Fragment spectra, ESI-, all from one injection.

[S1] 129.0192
59.014 847 C2H3O2- (loss of C3H2O2)
85.029 999 C4H5O2- (loss of CO2)
111.045 831
ID: Ion formula C5H5O4-; adduct and structure open. (p = 1.00). RT 25.6 min. Collision energy 40.

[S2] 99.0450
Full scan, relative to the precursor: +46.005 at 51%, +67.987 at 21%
55.019 146 C3H3O- (loss of C2H4O)
57.034 999 C3H5O- (loss of C2H2O)
80.963 295
99.045 671 C5H7O2- (precursor)
ID: C5H7O2-; most likely C5H8O2 as [M-H]-. No structure assigned. (p = 0.97). RT 25.4 min. Collision energy 40.
Ranked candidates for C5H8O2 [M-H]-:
  penta-1,4-diene-2,4-diol, C=C(O)CC(=C)O (0.30)
  none of these (0.70)

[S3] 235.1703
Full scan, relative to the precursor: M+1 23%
96.034 19
99.926 39
133.995 19
177.092 79 C11H13O2- (loss of C4H10)
178.100 54
190.849 292
205.123 108 C13H17O2- (loss of C2H6)
207.140 18
208.860 74
218.095 24
220.147 999 C14H20O2-•
235.170 111 C15H23O2- (precursor)
ID: C15H23O2-; most likely C15H24O2 as [M-H]-. No structure assigned. Class: Phenols. (p = 1.00). RT 25.5 min. Collision energy 40.
Ranked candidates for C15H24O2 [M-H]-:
  2,6-di-tert-butyl-4-methoxyphenol, COc1cc(C(C)(C)C)c(O)c(C(C)(C)C)c1 (0.31)
  2,5-Di-tert-butyl-4-methoxyphenol, COc1cc(C(C)(C)C)c(O)cc1C(C)(C)C (0.16)
  none of these (0.53)

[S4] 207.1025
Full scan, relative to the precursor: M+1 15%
79.958 63
85.066 207 C5H9O-
91.019 89
93.034 974 C6H5O-
126.929 124
137.024 965 C7H5O3- (loss of C5H10)
143.050 81 C10H7O- (loss of C2H8O2)
179.886 89
181.899 65
197.896 90
207.103 999 C12H15O3- (precursor)
ID: C12H15O3-; most likely C12H16O3 as [M-H]-. No structure assigned. Class: Benzene and substituted derivatives. (p = 1.00). RT 25.4 min. Collision energy 40.
Ranked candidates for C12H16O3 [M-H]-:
  Isoamyl salicylate, CC(C)CCOC(=O)c1ccccc1O (0.35)
  Amyl salicylate, CCCCCOC(=O)c1ccccc1O (0.21)
  2-methylbutyl 2-hydroxybenzoate, CCC(C)COC(=O)c1ccccc1O (0.04)
  none of these (0.40)

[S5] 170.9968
59.014 67 C2H3O2-
65.014 37
78.959 37
96.960 606 HO4S- (loss of C3H6O2)
109.066 59
127.077 491
127.113 76
170.997 999 C3H7O6S- (precursor)
ID: Ion formula C3H7O6S-; adduct and structure open. Class: Organic sulfuric acids and derivatives. (p = 0.91). RT 25.3 min. Collision energy 40.

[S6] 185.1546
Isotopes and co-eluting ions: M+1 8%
57.034 22 C3H5O-
113.060 25 C6H9O2- (loss of C5H12)
123.082 53 C8H11O- (loss of C3H10O)
135.945 33
141.067 34
141.092 74 C8H13O2- (loss of C3H8)
142.095 25
144.077 21
167.107 24
185.155 999 C11H21O2- (precursor)
ID: C11H21O2-; most likely C11H22O2 as [M-H]-. No structure assigned. (p = 0.94). RT 25.2 min. Collision energy 40.

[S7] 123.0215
62.964 30
78.959 999 O3P- (loss of C3H8)
81.045 29
82.030 75
95.014 47
108.022 49
123.022 869 C3H8O3P- (precursor)
ID: C3H8O3P-; most likely C3H9O3P as [M-H]-. No structure assigned. Class: Organic phosphonic acids and derivatives. (p = 0.97). RT 25.4 min. Collision energy 40.
Ranked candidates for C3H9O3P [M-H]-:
  propylphosphonic acid, CCCP(=O)(O)O (0.28)
  propan-2-ylphosphonic acid, CC(C)P(=O)(O)O (0.09)
  none of these (0.63)

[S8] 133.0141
65.014 205
71.014 351 C3H3O2- (loss of CH2O3)
73.029 253
91.031 149
115.003 999 C4H3O4- (loss of H2O)
133.014 263 C4H5O5- (precursor)
ID: Ion formula C4H5O5-; adduct and structure open. (p = 1.00). RT 25.4 min. Collision energy 40.

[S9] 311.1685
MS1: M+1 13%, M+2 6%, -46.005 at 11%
126.892 21
131.053 23 C6H11OS-
132.967 24
183.012 534 C8H7O3S-
184.020 60 C8H8O3S-•
197.027 27 C9H9O3S-
304.293 28
311.168 999 C17H27O3S- (precursor)
ID: Ion formula C17H27O3S-; adduct and structure open. Class: Benzene and substituted derivatives. (p = 1.00). RT 25.5 min. Collision energy 40.

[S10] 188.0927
73.029 123 C3H5O2-
85.029 66 C4H5O2-
92.882 49
99.925 72
102.056 999 C4H8NO2- (loss of C4H6O2)
ID: C8H14NO4-; most likely C8H15NO4 as [M-H]-. No structure assigned. Class: Carboxylic acids and derivatives. (p = 0.98). RT 25.5 min. Collision energy 40.
Ranked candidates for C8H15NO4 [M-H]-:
  3-(2-carboxypropylamino)-2-methylpropanoic acid, CC(CNCC(C)C(=O)O)C(=O)O (0.29)
  methyl 3-[(3-methoxy-3-oxopropyl)amino]propanoate, COC(=O)CCNCCC(=O)OC (0.05)
  none of these (0.66)

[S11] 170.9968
59.014 92 C2H3O2-
60.012 32
76.027 34
78.919 36
92.911 37
96.960 617 HO4S- (loss of C3H6O2)
109.066 50
127.076 469
127.113 102
153.092 63
170.997 999 C3H7O6S- (precursor)
ID: Ion formula C3H7O6S-; adduct and structure open. Class: Organic sulfuric acids and derivatives. (p = 0.91). RT 25.5 min. Collision energy 40.

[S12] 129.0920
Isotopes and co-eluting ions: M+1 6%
57.034 9 C3H5O- (loss of C4H8O)
59.013 18 C2H3O2- (loss of C5H10)
68.996 7
76.042 8
83.013 10
85.029 27 C4H5O2- (loss of C3H8)
85.066 21 C5H9O- (loss of C2H4O)
99.007 8
111.045 9
129.092 999 C7H13O2- (precursor)
ID: C7H13O2-; most likely C7H14O2 as [M-H]-. No structure assigned. Class: Fatty Acyls. (p = 0.94). RT 25.6 min. Collision energy 40.
Ranked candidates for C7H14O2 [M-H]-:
  3,4-dimethyl valeric acid, CC(C)C(C)CC(=O)O (0.04)
  2-Ethyl-2-methylbutanoic acid, CCC(C)(CC)C(=O)O (0.04)
  2,2-Dimethylpentanoic acid, CCCC(C)(C)C(=O)O (0.04)
  none of these (0.88)

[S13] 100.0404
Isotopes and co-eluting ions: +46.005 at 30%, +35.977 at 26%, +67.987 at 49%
58.030 999 C2H4NO- (loss of C2H2O)
68.101 107
84.017 97
100.040 144 C4H6NO2- (precursor)
ID: C4H6NO2-; most likely C4H7NO2 as [M-H]-. No structure assigned. (p = 0.92). RT 25.3 min. Collision energy 40.
Ranked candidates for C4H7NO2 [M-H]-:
  Diacetamide, CC(=O)NC(C)=O (0.35)
  none of these (0.65)

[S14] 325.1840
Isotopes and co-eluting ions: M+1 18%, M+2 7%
64.965 22
101.131 25
131.131 30
133.849 28
140.986 25
151.085 28
183.012 435 C8H7O3S-
184.019 38
197.028 55 C9H9O3S-
212.109 39
230.967 70
257.125 26
304.283 46
325.185 999 C18H29O3S- (precursor)
ID: C18H29O3S-; most likely C18H30O3S as [M-H]-. No structure assigned. Class: Benzene and substituted derivatives. (p = 0.97). RT 25.4 min. Collision energy 40.
Ranked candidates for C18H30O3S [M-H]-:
  Dodecylbenzenesulfonic acid, CCCCCCCCCCCCc1ccc(S(=O)(=O)O)cc1 (0.30)
  4-dodecan-3-ylbenzenesulfonic acid, CCCCCCCCCC(CC)c1ccc(S(=O)(=O)O)cc1 (0.11)
  none of these (0.59)

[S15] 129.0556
57.034 821 C3H5O- (loss of C3H4O2)
59.013 565 C2H3O2- (loss of C4H6O)
85.029 703 C4H5O2- (loss of C2H4O)
85.066 537 C5H9O- (loss of CO2)
111.045 374 C6H7O2- (loss of H2O)
129.056 999 C6H9O3- (precursor)
ID: Ion formula C6H9O3-; adduct and structure open. (p = 1.00). RT 25.6 min. Collision energy 40.

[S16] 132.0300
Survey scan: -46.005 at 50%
66.018 105
71.014 185 C3H3O2- (loss of CH3NO2)
88.040 999 C3H6NO2- (loss of CO2)
91.030 173
115.004 355 C4H3O4- (loss of NH3)
132.030 527 C4H6NO4- (precursor)
ID: Ion formula C4H6NO4-; adduct and structure open. Class: Carboxylic acids and derivatives. (p = 1.00). RT 25.3 min. Collision energy 40.

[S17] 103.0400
57.034 999 C3H5O- (loss of CH2O2)
59.014 379 C2H3O2- (loss of C2H4O)
59.025 294
89.028 259
103.040 597 C4H7O3- (precursor)
ID: Ion formula C4H7O3-; adduct and structure open. (p = 1.00). RT 25.5 min. Collision energy 40.

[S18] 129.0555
59.014 490 C2H3O2- (loss of C4H6O)
71.945 348
85.029 746 C4H5O2- (loss of C2H4O)
85.066 455 C5H9O- (loss of CO2)
111.045 344 C6H7O2- (loss of H2O)
129.056 999 C6H9O3- (precursor)
ID: Ion formula C6H9O3-; adduct and structure open. (p = 0.99). RT 25.4 min. Collision energy 40.

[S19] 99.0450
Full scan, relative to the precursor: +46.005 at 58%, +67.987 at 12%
57.034 922 C3H5O- (loss of C2H2O)
68.912 154
80.963 146
99.045 999 C5H7O2- (precursor)
ID: C5H7O2-; most likely C5H8O2 as [M-H]-. No structure assigned. (p = 0.91). RT 25.6 min. Collision energy 40.
Ranked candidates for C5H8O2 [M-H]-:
  4-hydroxy-3-penten-2-one, CC(=O)C=C(C)O (0.15)
  Acetylacetone, CC(=O)CC(C)=O (0.07)
  CCC(=O)C(C)=O (0.04)
  none of these (0.74)

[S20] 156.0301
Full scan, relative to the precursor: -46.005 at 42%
58.030 183 C2H4NO- (loss of C4H2O3)
70.030 999 C3H4NO- (loss of C3H2O3)
78.959 150
96.993 294 C4HO3- (loss of C2H5NO)
112.041 540 C5H6NO2- (loss of CO2)
116.928 321
130.151 122
138.910 226
ID: Ion formula C6H6NO4-; adduct and structure open. (p = 1.00). RT 25.4 min. Collision energy 40.

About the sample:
Mass spectrometer: Thermo Q Exactive HF-X Orbitrap
Run type: pooled QC
Method: data-dependent MS/MS, negative mode
Sample: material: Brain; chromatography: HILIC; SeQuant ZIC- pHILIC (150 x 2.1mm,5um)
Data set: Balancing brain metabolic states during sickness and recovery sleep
